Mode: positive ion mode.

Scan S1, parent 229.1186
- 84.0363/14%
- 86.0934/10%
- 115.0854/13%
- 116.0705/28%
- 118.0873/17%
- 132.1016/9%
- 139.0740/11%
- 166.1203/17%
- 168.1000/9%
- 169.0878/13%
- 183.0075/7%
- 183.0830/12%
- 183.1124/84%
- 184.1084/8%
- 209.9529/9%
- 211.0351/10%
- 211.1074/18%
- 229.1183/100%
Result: C10H17N2O4+; most likely C10H16N2O4 as [M+H]+. No structure assigned. Class: Carboxylic acids and derivatives. Elutes at 1.2 min.
Candidates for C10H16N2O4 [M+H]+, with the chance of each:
  Pyroglutamylvaline, CC(C)C(NC(=O)C1CCC(=O)N1)C(=O)O: 29%
  3-(3,6-dioxo-5-propan-2-ylpiperazin-2-yl)propanoic acid, CC(C)C1NC(=O)C(CCC(=O)O)NC1=O: 11%
  other: 60%
Fragment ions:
  m/z 229.1183 C10H17N2O4+ precursor
  m/z 211.1074 C10H15N2O3+ loss of H2O
  m/z 183.1124 C9H15N2O2+ loss of CH2O2
  m/z 169.0878 C9H13O3+ loss of CH4N2O
  m/z 168.1000 C9H14NO2+ loss of CH3NO2
  m/z 139.0740 C8H11O2+ loss of C2H6N2O2
  m/z 132.1016 C6H14NO2+ loss of C4H3NO2
  m/z 118.0873 C5H12NO2+
  m/z 116.0705 C5H10NO2+
  m/z 115.0854 C5H11N2O+

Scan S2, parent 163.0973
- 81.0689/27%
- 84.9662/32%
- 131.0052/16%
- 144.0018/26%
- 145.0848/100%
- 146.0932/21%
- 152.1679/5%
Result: C7H15O4+; most likely C7H14O4 as [M+H]+. No structure assigned. Elutes at 1.9 min.
Candidates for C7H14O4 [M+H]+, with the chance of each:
  1-butyrylglycerol, CCCC(=O)OCC(O)CO: 19%
  5-hydroxy-4,4-bis(hydroxymethyl)pentan-2-one, CC(=O)CC(CO)(CO)CO: 9%
  2,3-dihydroxypropyl 2-methylpropanoate, CC(C)C(=O)OCC(O)CO: 5%
  other: 67%
Fragment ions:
  m/z 145.0848 C7H13O3+ loss of H2O
  m/z 81.0689 C6H9+ loss of CH6O4

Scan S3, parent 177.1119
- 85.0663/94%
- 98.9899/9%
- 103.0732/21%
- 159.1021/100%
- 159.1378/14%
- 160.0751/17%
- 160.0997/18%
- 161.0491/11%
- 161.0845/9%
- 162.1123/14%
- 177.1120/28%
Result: C8H17O4+; most likely C8H16O4 as [M+H]+. No structure assigned. Elutes at 2.5 min.
Candidates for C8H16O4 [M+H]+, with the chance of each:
  1,3-dihydroxypropan-2-yl 3-methylbutanoate, CC(C)CC(=O)OC(CO)CO: 35%
  pentanoic acid 2,3-dihydroxy-propyl ester, CCCCC(=O)OCC(O)CO: 12%
  3-(3-methylbutyryl)-glycerol, CC(C)CC(=O)OCC(O)CO: 5%
  2,3-dihydroxypropyl 2-methylbutanoate, CCC(C)C(=O)OCC(O)CO: 4%
  1,3-dihydroxypropan-2-yl 2-methylbutanoate, CCC(C)C(=O)OC(CO)CO: 4%
  other: 40%
Fragment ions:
  m/z 177.1120 C8H17O4+ precursor
  m/z 159.1021 C8H15O3+ loss of H2O
  m/z 85.0663 C5H9O+ loss of C3H8O3

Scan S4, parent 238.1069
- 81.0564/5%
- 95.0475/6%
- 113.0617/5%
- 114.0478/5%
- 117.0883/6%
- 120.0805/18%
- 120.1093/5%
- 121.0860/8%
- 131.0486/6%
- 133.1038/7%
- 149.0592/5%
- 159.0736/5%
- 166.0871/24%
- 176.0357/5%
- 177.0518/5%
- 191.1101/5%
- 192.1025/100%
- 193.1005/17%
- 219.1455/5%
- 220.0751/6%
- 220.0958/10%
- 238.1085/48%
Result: The ion is C12H16NO4+. Elutes at 2.8 min.
Fragment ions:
  m/z 238.1085 C12H16NO4+ precursor
  m/z 220.0958 C12H14NO3+ loss of H2O
  m/z 192.1025 C11H14NO2+ loss of CH2O2
  m/z 176.0357 C9H6NO3+ loss of C3H10O
  m/z 166.0871 C9H12NO2+ loss of C3H4O2
  m/z 149.0592 C9H9O2+ loss of C3H7NO2
  m/z 131.0486 C9H7O+
  m/z 120.0805 C8H10N+
  m/z 95.0475 C6H7O+

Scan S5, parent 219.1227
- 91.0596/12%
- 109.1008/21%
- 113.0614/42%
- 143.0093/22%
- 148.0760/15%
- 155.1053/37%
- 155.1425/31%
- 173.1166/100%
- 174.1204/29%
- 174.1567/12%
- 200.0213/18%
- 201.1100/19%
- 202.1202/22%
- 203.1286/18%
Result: Tentative composition C10H19O5+. Elutes at 2.9 min.
Fragment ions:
  m/z 201.1100 C10H17O4+ loss of H2O
  m/z 173.1166 C9H17O3+ loss of CH2O2
  m/z 155.1053 C9H15O2+ loss of CH2O2 + H2O
  m/z 113.0614 C6H9O2+
  m/z 109.1008 C8H13+

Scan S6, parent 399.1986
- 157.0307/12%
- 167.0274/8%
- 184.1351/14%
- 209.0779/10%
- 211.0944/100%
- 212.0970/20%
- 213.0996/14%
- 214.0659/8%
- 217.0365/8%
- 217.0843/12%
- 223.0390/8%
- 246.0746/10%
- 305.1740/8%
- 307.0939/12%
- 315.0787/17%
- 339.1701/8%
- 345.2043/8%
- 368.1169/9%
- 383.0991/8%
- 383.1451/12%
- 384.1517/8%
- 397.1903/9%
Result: The ion is C18H32NaO8+. Another ion of the same compound would help confirm this. Elutes at 3.1 min.
Fragment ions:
  m/z 217.0365 C8H9O7+
  m/z 209.0779 C9H14NaO4+

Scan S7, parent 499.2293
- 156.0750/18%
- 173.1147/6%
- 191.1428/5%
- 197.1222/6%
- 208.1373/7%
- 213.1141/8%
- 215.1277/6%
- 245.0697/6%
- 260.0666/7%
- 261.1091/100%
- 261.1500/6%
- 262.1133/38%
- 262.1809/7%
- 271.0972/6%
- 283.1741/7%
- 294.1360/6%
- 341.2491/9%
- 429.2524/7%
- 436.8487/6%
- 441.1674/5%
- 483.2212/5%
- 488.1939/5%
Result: The ion is C26H36NaO8+. Another ion of the same compound would help confirm this. Elutes at 4.1 min.
Fragment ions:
  m/z 283.1741 C12H27O7+
  m/z 261.1500 C16H21O3+
  m/z 261.1091 C13H18NaO4+
  m/z 213.1141 C11H17O4+

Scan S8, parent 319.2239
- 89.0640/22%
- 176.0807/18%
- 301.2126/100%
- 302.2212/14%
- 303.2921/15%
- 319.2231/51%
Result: The ion is C18H32NaO3+. Another ion of the same compound would help confirm this. Elutes at 6.3 min.
Fragment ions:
  m/z 319.2231 C18H32NaO3+ precursor
  m/z 301.2126 C18H30NaO2+ loss of H2O

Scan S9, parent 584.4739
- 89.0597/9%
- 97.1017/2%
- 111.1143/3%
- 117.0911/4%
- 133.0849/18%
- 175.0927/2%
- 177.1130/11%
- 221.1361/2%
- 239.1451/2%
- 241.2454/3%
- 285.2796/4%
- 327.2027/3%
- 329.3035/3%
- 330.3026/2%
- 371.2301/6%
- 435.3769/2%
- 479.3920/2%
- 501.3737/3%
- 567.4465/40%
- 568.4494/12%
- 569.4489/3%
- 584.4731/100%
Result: C30H66NO9+; most likely C30H62O9 as [M+NH4]+. No structure assigned. Class: Organooxygen compounds. Elutes at 7.3 min.
Candidates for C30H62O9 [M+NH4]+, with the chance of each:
  CCCCCCCCCCCCCCOCCOCCOCCOCCOCCOCCOCCOCCO: 51%
  other: 49%
Fragment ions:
  m/z 584.4731 C30H66NO9+ precursor
  m/z 567.4465 C30H63O9+ loss of NH3
  m/z 479.3920 C26H55O7+
  m/z 371.2301 C16H35O9+
  m/z 327.2027 C14H31O8+
  m/z 285.2796 C18H37O2+
  m/z 239.1451 C17H19O+
  m/z 221.1361 C10H21O5+
  m/z 177.1130 C8H17O4+
  m/z 133.0849 C6H13O3+
  m/z 117.0911 C6H13O2+
  m/z 97.1017 C7H13+
  m/z 89.0597 C4H9O2+

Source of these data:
Organism or sample type: Homo sapiens
Mass spectrometer: maXis
Run details: method: reverse phase C18, positive ESI, Maxis Impact II; clinical group: healthy; time: Week 8; material: skin swab, upper back
Dataset: Lululemon clothes study
